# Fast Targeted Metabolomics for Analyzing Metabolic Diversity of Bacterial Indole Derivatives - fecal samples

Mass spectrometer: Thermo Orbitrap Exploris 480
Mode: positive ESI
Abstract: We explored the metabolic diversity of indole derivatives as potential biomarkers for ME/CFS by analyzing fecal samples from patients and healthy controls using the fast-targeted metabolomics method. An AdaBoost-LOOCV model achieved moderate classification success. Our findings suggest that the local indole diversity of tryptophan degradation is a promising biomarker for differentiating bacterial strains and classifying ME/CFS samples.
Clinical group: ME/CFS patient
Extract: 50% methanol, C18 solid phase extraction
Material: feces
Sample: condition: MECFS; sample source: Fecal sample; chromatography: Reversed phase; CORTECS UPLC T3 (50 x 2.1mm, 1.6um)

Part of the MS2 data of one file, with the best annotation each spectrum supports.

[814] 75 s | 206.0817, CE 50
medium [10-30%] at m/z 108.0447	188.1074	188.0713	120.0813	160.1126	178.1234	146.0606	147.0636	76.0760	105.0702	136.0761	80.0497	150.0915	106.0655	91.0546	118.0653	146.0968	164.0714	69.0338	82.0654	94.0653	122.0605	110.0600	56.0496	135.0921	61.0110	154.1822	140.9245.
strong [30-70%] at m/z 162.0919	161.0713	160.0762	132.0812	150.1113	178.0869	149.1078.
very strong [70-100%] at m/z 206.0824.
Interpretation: Ion formula C11H12NO3+; adduct and structure open.
Fragment ions: 56.0496 = C3H6N+ | 69.0338 = C4H5O+ | 80.0497 = C5H6N+ | 82.0654 = C5H8N+ | 91.0546 = C7H7+ | 94.0653 = C6H8N+ | 105.0702 = C8H9+ | 106.0655 = C7H8N+ | 108.0447 = C6H6NO+ (C5H6O2 lost) | 110.0600 = C6H8NO+ (C5H4O2 lost) | 118.0653 = C8H8N+ (C3H4O3 lost) | 120.0813 = C8H10N+ (C3H2O3 lost) | 122.0605 = C7H8NO+ (C4H4O2 lost) | 132.0812 = C9H10N+ (C2H2O3 lost) | 136.0761 = C8H10NO+ (C3H2O2 lost) | 146.0606 = C9H8NO+ (C2H4O2 lost) | 150.0915 = C9H12NO+ (C2O2 lost) | 160.0762 = C10H10NO+ (CH2O2 lost) | 162.0919 = C10H12NO+ (CO2 lost) | 164.0714 = C9H10NO2+ (C2H2O lost) | 178.0869 = C10H12NO2+ (CO lost) | 188.0713 = C11H10NO2+ (H2O lost) | 206.0824 = C11H12NO3+ (precursor)

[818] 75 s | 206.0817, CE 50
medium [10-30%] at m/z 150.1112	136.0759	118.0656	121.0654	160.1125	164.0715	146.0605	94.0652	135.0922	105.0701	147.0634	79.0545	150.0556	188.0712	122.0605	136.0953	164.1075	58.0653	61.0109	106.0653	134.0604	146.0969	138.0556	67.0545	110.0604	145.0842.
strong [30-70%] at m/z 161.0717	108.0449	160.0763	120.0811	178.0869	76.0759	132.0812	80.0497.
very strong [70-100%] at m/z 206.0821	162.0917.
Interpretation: Ion formula C11H12NO3+; adduct and structure open.
Fragment ions: 58.0653 = C3H8N+ | 67.0545 = C5H7+ | 79.0545 = C6H7+ | 80.0497 = C5H6N+ | 94.0652 = C6H8N+ | 105.0701 = C8H9+ | 106.0653 = C7H8N+ | 108.0449 = C6H6NO+ (C5H6O2 lost) | 110.0604 = C6H8NO+ (C5H4O2 lost) | 118.0656 = C8H8N+ (C3H4O3 lost) | 120.0811 = C8H10N+ (C3H2O3 lost) | 121.0654 = C8H9O+ (C3H3NO2 lost) | 122.0605 = C7H8NO+ (C4H4O2 lost) | 132.0812 = C9H10N+ (C2H2O3 lost) | 134.0604 = C8H8NO+ (C3H4O2 lost) | 136.0759 = C8H10NO+ (C3H2O2 lost) | 138.0556 = C7H8NO2+ (C4H4O lost) | 146.0605 = C9H8NO+ (C2H4O2 lost) | 150.0556 = C8H8NO2+ (C3H4O lost) | 160.0763 = C10H10NO+ (CH2O2 lost) | 162.0917 = C10H12NO+ (CO2 lost) | 164.0715 = C9H10NO2+ (C2H2O lost) | 178.0869 = C10H12NO2+ (CO lost) | 188.0712 = C11H10NO2+ (H2O lost) | 206.0821 = C11H12NO3+ (precursor)

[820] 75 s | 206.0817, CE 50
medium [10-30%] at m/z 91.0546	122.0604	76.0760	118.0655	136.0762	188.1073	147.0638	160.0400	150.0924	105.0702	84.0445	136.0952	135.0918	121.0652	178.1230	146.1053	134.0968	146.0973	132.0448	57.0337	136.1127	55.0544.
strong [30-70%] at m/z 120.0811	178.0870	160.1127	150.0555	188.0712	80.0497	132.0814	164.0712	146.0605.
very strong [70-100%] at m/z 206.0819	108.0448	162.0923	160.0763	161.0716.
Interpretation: Ion formula C11H12NO3+; adduct and structure open.
Fragment ions: 55.0544 = C4H7+ | 57.0337 = C3H5O+ | 80.0497 = C5H6N+ | 84.0445 = C4H6NO+ | 91.0546 = C7H7+ | 105.0702 = C8H9+ | 108.0448 = C6H6NO+ (C5H6O2 lost) | 118.0655 = C8H8N+ (C3H4O3 lost) | 120.0811 = C8H10N+ (C3H2O3 lost) | 121.0652 = C8H9O+ (C3H3NO2 lost) | 122.0604 = C7H8NO+ (C4H4O2 lost) | 132.0448 = C8H6NO+ (C3H6O2 lost) | 132.0814 = C9H10N+ (C2H2O3 lost) | 134.0968 = C9H12N+ (C2O3 lost) | 136.0762 = C8H10NO+ (C3H2O2 lost) | 146.0605 = C9H8NO+ (C2H4O2 lost) | 150.0555 = C8H8NO2+ (C3H4O lost) | 150.0924 = C9H12NO+ (C2O2 lost) | 160.0400 = C9H6NO2+ (C2H6O lost) | 160.0763 = C10H10NO+ (CH2O2 lost) | 162.0923 = C10H12NO+ (CO2 lost) | 164.0712 = C9H10NO2+ (C2H2O lost) | 178.0870 = C10H12NO2+ (CO lost) | 188.0712 = C11H10NO2+ (H2O lost) | 206.0819 = C11H12NO3+ (precursor)

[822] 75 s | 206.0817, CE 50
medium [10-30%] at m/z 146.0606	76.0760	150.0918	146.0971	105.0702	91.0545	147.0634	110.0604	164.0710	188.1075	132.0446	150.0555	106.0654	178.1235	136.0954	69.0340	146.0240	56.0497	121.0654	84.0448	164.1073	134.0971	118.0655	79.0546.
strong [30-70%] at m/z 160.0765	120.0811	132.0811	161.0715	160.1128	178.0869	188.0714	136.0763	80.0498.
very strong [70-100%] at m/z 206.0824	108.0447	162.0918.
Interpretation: Ion formula C11H12NO3+; adduct and structure open.
Fragment ions: 56.0497 = C3H6N+ | 69.0340 = C4H5O+ | 79.0546 = C6H7+ | 80.0498 = C5H6N+ | 84.0448 = C4H6NO+ | 91.0545 = C7H7+ | 105.0702 = C8H9+ | 106.0654 = C7H8N+ | 108.0447 = C6H6NO+ (C5H6O2 lost) | 110.0604 = C6H8NO+ (C5H4O2 lost) | 118.0655 = C8H8N+ (C3H4O3 lost) | 120.0811 = C8H10N+ (C3H2O3 lost) | 121.0654 = C8H9O+ (C3H3NO2 lost) | 132.0446 = C8H6NO+ (C3H6O2 lost) | 132.0811 = C9H10N+ (C2H2O3 lost) | 134.0971 = C9H12N+ (C2O3 lost) | 136.0763 = C8H10NO+ (C3H2O2 lost) | 146.0606 = C9H8NO+ (C2H4O2 lost) | 150.0555 = C8H8NO2+ (C3H4O lost) | 150.0918 = C9H12NO+ (C2O2 lost) | 160.0765 = C10H10NO+ (CH2O2 lost) | 162.0918 = C10H12NO+ (CO2 lost) | 164.0710 = C9H10NO2+ (C2H2O lost) | 178.0869 = C10H12NO2+ (CO lost) | 188.0714 = C11H10NO2+ (H2O lost) | 206.0824 = C11H12NO3+ (precursor)

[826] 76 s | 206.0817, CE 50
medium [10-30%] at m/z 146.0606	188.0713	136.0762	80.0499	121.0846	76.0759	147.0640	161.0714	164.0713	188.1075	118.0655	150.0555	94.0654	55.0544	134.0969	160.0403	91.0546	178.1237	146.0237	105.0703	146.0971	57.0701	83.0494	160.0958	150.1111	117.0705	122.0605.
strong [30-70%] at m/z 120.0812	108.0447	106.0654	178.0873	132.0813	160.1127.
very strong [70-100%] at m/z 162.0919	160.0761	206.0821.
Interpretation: Ion C11H12NO3+, likely [M+H]+ of C11H11NO3; structure open.
Fragment ions: 55.0544 = C4H7+ | 80.0499 = C5H6N+ | 83.0494 = C5H7O+ | 91.0546 = C7H7+ | 94.0654 = C6H8N+ | 105.0703 = C8H9+ | 106.0654 = C7H8N+ | 108.0447 = C6H6NO+ (C5H6O2 lost) | 117.0705 = C9H9+ (C2H3NO3 lost) | 118.0655 = C8H8N+ (C3H4O3 lost) | 120.0812 = C8H10N+ (C3H2O3 lost) | 122.0605 = C7H8NO+ (C4H4O2 lost) | 132.0813 = C9H10N+ (C2H2O3 lost) | 134.0969 = C9H12N+ (C2O3 lost) | 136.0762 = C8H10NO+ (C3H2O2 lost) | 146.0606 = C9H8NO+ (C2H4O2 lost) | 150.0555 = C8H8NO2+ (C3H4O lost) | 160.0403 = C9H6NO2+ (C2H6O lost) | 160.0761 = C10H10NO+ (CH2O2 lost) | 162.0919 = C10H12NO+ (CO2 lost) | 164.0713 = C9H10NO2+ (C2H2O lost) | 178.0873 = C10H12NO2+ (CO lost) | 188.0713 = C11H10NO2+ (H2O lost) | 206.0821 = C11H12NO3+ (precursor)

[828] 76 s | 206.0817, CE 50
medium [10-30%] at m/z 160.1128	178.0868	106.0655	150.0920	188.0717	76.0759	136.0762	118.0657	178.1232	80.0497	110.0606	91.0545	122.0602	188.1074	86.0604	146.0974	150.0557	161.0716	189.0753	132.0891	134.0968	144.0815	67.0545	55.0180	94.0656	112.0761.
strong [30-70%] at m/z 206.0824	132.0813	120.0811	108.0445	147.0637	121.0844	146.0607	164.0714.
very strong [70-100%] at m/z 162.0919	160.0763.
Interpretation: Ion C11H12NO3+, likely [M+H]+ of C11H11NO3; structure open.
Fragment ions: 55.0180 = C3H3O+ | 67.0545 = C5H7+ | 80.0497 = C5H6N+ | 86.0604 = C4H8NO+ | 91.0545 = C7H7+ | 94.0656 = C6H8N+ | 106.0655 = C7H8N+ | 108.0445 = C6H6NO+ (C5H6O2 lost) | 110.0606 = C6H8NO+ (C5H4O2 lost) | 118.0657 = C8H8N+ (C3H4O3 lost) | 120.0811 = C8H10N+ (C3H2O3 lost) | 122.0602 = C7H8NO+ (C4H4O2 lost) | 132.0813 = C9H10N+ (C2H2O3 lost) | 134.0968 = C9H12N+ (C2O3 lost) | 136.0762 = C8H10NO+ (C3H2O2 lost) | 144.0815 = C10H10N+ (CH2O3 lost) | 146.0607 = C9H8NO+ (C2H4O2 lost) | 150.0557 = C8H8NO2+ (C3H4O lost) | 150.0920 = C9H12NO+ (C2O2 lost) | 160.0763 = C10H10NO+ (CH2O2 lost) | 162.0919 = C10H12NO+ (CO2 lost) | 164.0714 = C9H10NO2+ (C2H2O lost) | 178.0868 = C10H12NO2+ (CO lost) | 188.0717 = C11H10NO2+ (H2O lost) | 206.0824 = C11H12NO3+ (precursor)

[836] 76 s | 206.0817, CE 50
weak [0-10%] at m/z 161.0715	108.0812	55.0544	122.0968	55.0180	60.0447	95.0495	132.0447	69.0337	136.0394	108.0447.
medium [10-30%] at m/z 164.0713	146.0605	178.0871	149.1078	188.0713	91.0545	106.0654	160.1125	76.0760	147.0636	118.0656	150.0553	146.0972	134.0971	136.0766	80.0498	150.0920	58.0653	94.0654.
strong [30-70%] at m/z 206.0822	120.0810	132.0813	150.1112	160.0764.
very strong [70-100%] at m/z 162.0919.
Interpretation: Tentative composition C11H12NO3+.
Fragment ions: 55.0180 = C3H3O+ | 55.0544 = C4H7+ | 58.0653 = C3H8N+ | 60.0447 = C2H6NO+ | 69.0337 = C4H5O+ | 80.0498 = C5H6N+ | 91.0545 = C7H7+ | 94.0654 = C6H8N+ | 95.0495 = C6H7O+ | 106.0654 = C7H8N+ | 108.0447 = C6H6NO+ (C5H6O2 lost) | 108.0812 = C7H10N+ (C4H2O3 lost) | 118.0656 = C8H8N+ (C3H4O3 lost) | 120.0810 = C8H10N+ (C3H2O3 lost) | 122.0968 = C8H12N+ (C3O3 lost) | 132.0447 = C8H6NO+ (C3H6O2 lost) | 132.0813 = C9H10N+ (C2H2O3 lost) | 134.0971 = C9H12N+ (C2O3 lost) | 136.0394 = C7H6NO2+ (C4H6O lost) | 136.0766 = C8H10NO+ (C3H2O2 lost) | 146.0605 = C9H8NO+ (C2H4O2 lost) | 150.0553 = C8H8NO2+ (C3H4O lost) | 150.0920 = C9H12NO+ (C2O2 lost) | 160.0764 = C10H10NO+ (CH2O2 lost) | 162.0919 = C10H12NO+ (CO2 lost) | 164.0713 = C9H10NO2+ (C2H2O lost) | 178.0871 = C10H12NO2+ (CO lost) | 188.0713 = C11H10NO2+ (H2O lost) | 206.0822 = C11H12NO3+ (precursor)

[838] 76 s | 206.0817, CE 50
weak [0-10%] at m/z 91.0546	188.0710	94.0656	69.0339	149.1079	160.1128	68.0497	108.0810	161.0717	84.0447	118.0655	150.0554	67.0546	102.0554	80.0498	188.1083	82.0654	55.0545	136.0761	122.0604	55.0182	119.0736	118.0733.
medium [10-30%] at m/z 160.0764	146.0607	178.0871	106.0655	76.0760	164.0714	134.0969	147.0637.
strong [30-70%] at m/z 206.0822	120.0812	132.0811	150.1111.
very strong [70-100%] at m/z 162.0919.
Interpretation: Tentative composition C11H12NO3+.
Fragment ions: 55.0182 = C3H3O+ | 55.0545 = C4H7+ | 67.0546 = C5H7+ | 68.0497 = C4H6N+ | 69.0339 = C4H5O+ | 80.0498 = C5H6N+ | 82.0654 = C5H8N+ | 84.0447 = C4H6NO+ | 91.0546 = C7H7+ | 94.0656 = C6H8N+ | 102.0554 = C4H8NO2+ | 106.0655 = C7H8N+ | 108.0810 = C7H10N+ (C4H2O3 lost) | 118.0655 = C8H8N+ (C3H4O3 lost) | 120.0812 = C8H10N+ (C3H2O3 lost) | 122.0604 = C7H8NO+ (C4H4O2 lost) | 132.0811 = C9H10N+ (C2H2O3 lost) | 134.0969 = C9H12N+ (C2O3 lost) | 136.0761 = C8H10NO+ (C3H2O2 lost) | 146.0607 = C9H8NO+ (C2H4O2 lost) | 150.0554 = C8H8NO2+ (C3H4O lost) | 160.0764 = C10H10NO+ (CH2O2 lost) | 162.0919 = C10H12NO+ (CO2 lost) | 164.0714 = C9H10NO2+ (C2H2O lost) | 178.0871 = C10H12NO2+ (CO lost) | 188.0710 = C11H10NO2+ (H2O lost) | 206.0822 = C11H12NO3+ (precursor)

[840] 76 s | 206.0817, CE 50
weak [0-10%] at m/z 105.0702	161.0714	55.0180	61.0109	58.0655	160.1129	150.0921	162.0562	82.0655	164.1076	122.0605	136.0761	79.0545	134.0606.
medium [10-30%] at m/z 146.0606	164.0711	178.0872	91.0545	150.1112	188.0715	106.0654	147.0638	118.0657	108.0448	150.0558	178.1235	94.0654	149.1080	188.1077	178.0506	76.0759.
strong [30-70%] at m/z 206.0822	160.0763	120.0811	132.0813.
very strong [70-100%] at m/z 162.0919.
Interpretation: Ion C11H12NO3+, likely [M+H]+ of C11H11NO3; structure open.
Fragment ions: 55.0180 = C3H3O+ | 58.0655 = C3H8N+ | 79.0545 = C6H7+ | 82.0655 = C5H8N+ | 91.0545 = C7H7+ | 94.0654 = C6H8N+ | 105.0702 = C8H9+ | 106.0654 = C7H8N+ | 108.0448 = C6H6NO+ (C5H6O2 lost) | 118.0657 = C8H8N+ (C3H4O3 lost) | 120.0811 = C8H10N+ (C3H2O3 lost) | 122.0605 = C7H8NO+ (C4H4O2 lost) | 132.0813 = C9H10N+ (C2H2O3 lost) | 134.0606 = C8H8NO+ (C3H4O2 lost) | 136.0761 = C8H10NO+ (C3H2O2 lost) | 146.0606 = C9H8NO+ (C2H4O2 lost) | 150.0558 = C8H8NO2+ (C3H4O lost) | 150.0921 = C9H12NO+ (C2O2 lost) | 160.0763 = C10H10NO+ (CH2O2 lost) | 162.0562 = C9H8NO2+ (C2H4O lost) | 162.0919 = C10H12NO+ (CO2 lost) | 164.0711 = C9H10NO2+ (C2H2O lost) | 178.0506 = C9H8NO3+ (C2H4 lost) | 178.0872 = C10H12NO2+ (CO lost) | 188.0715 = C11H10NO2+ (H2O lost) | 206.0822 = C11H12NO3+ (precursor)

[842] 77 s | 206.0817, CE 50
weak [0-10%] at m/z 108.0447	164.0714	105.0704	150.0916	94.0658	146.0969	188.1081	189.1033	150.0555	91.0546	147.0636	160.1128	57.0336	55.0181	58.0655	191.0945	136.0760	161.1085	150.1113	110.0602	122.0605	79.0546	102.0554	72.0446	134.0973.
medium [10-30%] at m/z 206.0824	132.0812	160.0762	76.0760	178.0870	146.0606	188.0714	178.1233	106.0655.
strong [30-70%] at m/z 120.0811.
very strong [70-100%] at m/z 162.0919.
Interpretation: Ion C11H12NO3+, likely [M+H]+ of C11H11NO3; structure open.
Fragment ions: 55.0181 = C3H3O+ | 57.0336 = C3H5O+ | 58.0655 = C3H8N+ | 72.0446 = C3H6NO+ | 79.0546 = C6H7+ | 91.0546 = C7H7+ | 94.0658 = C6H8N+ | 102.0554 = C4H8NO2+ | 105.0704 = C8H9+ | 106.0655 = C7H8N+ | 108.0447 = C6H6NO+ (C5H6O2 lost) | 110.0602 = C6H8NO+ (C5H4O2 lost) | 120.0811 = C8H10N+ (C3H2O3 lost) | 122.0605 = C7H8NO+ (C4H4O2 lost) | 132.0812 = C9H10N+ (C2H2O3 lost) | 134.0973 = C9H12N+ (C2O3 lost) | 136.0760 = C8H10NO+ (C3H2O2 lost) | 146.0606 = C9H8NO+ (C2H4O2 lost) | 150.0555 = C8H8NO2+ (C3H4O lost) | 150.0916 = C9H12NO+ (C2O2 lost) | 160.0762 = C10H10NO+ (CH2O2 lost) | 162.0919 = C10H12NO+ (CO2 lost) | 164.0714 = C9H10NO2+ (C2H2O lost) | 178.0870 = C10H12NO2+ (CO lost) | 188.0714 = C11H10NO2+ (H2O lost) | 206.0824 = C11H12NO3+ (precursor)

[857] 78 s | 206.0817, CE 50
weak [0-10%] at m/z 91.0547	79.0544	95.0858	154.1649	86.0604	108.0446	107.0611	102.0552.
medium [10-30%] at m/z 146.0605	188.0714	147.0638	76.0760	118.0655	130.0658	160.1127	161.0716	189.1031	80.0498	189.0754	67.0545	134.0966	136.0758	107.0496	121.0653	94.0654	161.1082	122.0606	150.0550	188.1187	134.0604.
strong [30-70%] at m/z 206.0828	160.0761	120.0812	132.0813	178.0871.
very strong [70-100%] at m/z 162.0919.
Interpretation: Ion C11H12NO3+, likely [M+H]+ of C11H11NO3; structure open.
Fragment ions: 67.0545 = C5H7+ | 79.0544 = C6H7+ | 80.0498 = C5H6N+ | 86.0604 = C4H8NO+ | 91.0547 = C7H7+ | 94.0654 = C6H8N+ | 102.0552 = C4H8NO2+ | 107.0496 = C7H7O+ (C4H5NO2 lost) | 108.0446 = C6H6NO+ (C5H6O2 lost) | 118.0655 = C8H8N+ (C3H4O3 lost) | 120.0812 = C8H10N+ (C3H2O3 lost) | 121.0653 = C8H9O+ (C3H3NO2 lost) | 122.0606 = C7H8NO+ (C4H4O2 lost) | 130.0658 = C9H8N+ (C2H4O3 lost) | 132.0813 = C9H10N+ (C2H2O3 lost) | 134.0604 = C8H8NO+ (C3H4O2 lost) | 134.0966 = C9H12N+ (C2O3 lost) | 136.0758 = C8H10NO+ (C3H2O2 lost) | 146.0605 = C9H8NO+ (C2H4O2 lost) | 150.0550 = C8H8NO2+ (C3H4O lost) | 160.0761 = C10H10NO+ (CH2O2 lost) | 162.0919 = C10H12NO+ (CO2 lost) | 178.0871 = C10H12NO2+ (CO lost) | 188.0714 = C11H10NO2+ (H2O lost) | 206.0828 = C11H12NO3+ (precursor)

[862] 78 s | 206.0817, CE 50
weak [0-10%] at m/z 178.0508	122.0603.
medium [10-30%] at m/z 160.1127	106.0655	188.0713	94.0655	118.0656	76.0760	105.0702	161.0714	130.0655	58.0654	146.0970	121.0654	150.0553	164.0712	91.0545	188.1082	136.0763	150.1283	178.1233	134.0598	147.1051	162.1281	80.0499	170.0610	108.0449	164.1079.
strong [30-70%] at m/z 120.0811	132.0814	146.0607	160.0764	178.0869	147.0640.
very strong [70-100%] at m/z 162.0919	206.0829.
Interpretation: Ion C11H12NO3+, likely [M+H]+ of C11H11NO3; structure open.
Fragment ions: 58.0654 = C3H8N+ | 80.0499 = C5H6N+ | 91.0545 = C7H7+ | 94.0655 = C6H8N+ | 105.0702 = C8H9+ | 106.0655 = C7H8N+ | 108.0449 = C6H6NO+ (C5H6O2 lost) | 118.0656 = C8H8N+ (C3H4O3 lost) | 120.0811 = C8H10N+ (C3H2O3 lost) | 121.0654 = C8H9O+ (C3H3NO2 lost) | 122.0603 = C7H8NO+ (C4H4O2 lost) | 130.0655 = C9H8N+ (C2H4O3 lost) | 132.0814 = C9H10N+ (C2H2O3 lost) | 134.0598 = C8H8NO+ (C3H4O2 lost) | 136.0763 = C8H10NO+ (C3H2O2 lost) | 146.0607 = C9H8NO+ (C2H4O2 lost) | 150.0553 = C8H8NO2+ (C3H4O lost) | 160.0764 = C10H10NO+ (CH2O2 lost) | 162.0919 = C10H12NO+ (CO2 lost) | 164.0712 = C9H10NO2+ (C2H2O lost) | 170.0610 = C11H8NO+ (2 H2O lost) | 178.0508 = C9H8NO3+ (C2H4 lost) | 178.0869 = C10H12NO2+ (CO lost) | 188.0713 = C11H10NO2+ (H2O lost) | 206.0829 = C11H12NO3+ (precursor)
